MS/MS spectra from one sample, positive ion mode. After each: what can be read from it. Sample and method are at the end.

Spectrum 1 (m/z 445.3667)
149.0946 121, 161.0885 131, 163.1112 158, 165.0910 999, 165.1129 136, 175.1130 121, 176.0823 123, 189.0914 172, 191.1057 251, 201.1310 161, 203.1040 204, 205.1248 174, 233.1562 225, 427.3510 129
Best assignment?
Composition C29H49O3+; not identified further. Likely class: Prenol lipids. RT 12.1 min.

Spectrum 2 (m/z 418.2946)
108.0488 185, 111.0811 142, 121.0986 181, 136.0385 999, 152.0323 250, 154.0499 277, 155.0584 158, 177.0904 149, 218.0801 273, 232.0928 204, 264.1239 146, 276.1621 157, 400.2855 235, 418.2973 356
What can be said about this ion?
Composition C25H40NO4+; not identified further. RT 12.3 min.

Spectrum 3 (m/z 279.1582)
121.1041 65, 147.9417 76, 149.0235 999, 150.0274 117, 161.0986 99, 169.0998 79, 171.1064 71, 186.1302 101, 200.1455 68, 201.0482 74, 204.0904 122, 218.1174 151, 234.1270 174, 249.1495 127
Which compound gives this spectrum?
Composition C16H23O4+; not identified further. RT 13.4 min.
Chance of each structure for C16H22O4 [M+H]+: Dibutyl phthalate, CCCCOC(=O)c1ccccc1C(=O)OCCCC 0.25; Octyl hydrogen phthalate, CCCCCCCCOC(=O)c1ccccc1C(=O)O 0.05; Diisobutyl phthalate, CC(C)COC(=O)c1ccccc1C(=O)OCC(C)C 0.05; something else 0.65

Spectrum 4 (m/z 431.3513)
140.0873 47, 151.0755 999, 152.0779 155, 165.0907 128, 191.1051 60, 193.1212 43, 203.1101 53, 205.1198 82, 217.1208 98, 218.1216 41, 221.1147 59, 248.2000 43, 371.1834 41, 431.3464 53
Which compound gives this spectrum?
Composition C28H47O3+; not identified further. RT 10.8 min.

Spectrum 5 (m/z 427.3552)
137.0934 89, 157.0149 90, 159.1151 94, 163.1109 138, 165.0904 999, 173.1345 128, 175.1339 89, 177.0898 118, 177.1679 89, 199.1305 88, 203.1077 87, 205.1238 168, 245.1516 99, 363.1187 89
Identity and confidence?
Composition C29H47O2+; not identified further. RT 12.1 min.
Chance of each structure for C29H46O2 [M+H]+: Cc1c(C)c2c(c(C)c1O)CCC(C)(CCCC(C)CC=CC(C)C=CCC(C)C)O2 0.07; CC(C)=CCCC(C)=CCCC(C)CCCC1(C)CCc2c(C)c(O)c(C)c(C)c2O1 0.07; something else 0.86

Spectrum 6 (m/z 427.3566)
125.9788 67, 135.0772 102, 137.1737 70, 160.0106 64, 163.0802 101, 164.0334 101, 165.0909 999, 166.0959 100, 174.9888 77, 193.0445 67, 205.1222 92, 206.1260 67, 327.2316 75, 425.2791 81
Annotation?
Composition C29H47O2+; not identified further. Likely class: Prenol lipids. RT 13.0 min.

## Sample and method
Listed for the study as a whole: Homo sapiens, Rattus norvegicus
Instrument: maXis
Preparation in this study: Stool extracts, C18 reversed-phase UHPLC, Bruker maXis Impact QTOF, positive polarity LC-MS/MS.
Material: stool
Method: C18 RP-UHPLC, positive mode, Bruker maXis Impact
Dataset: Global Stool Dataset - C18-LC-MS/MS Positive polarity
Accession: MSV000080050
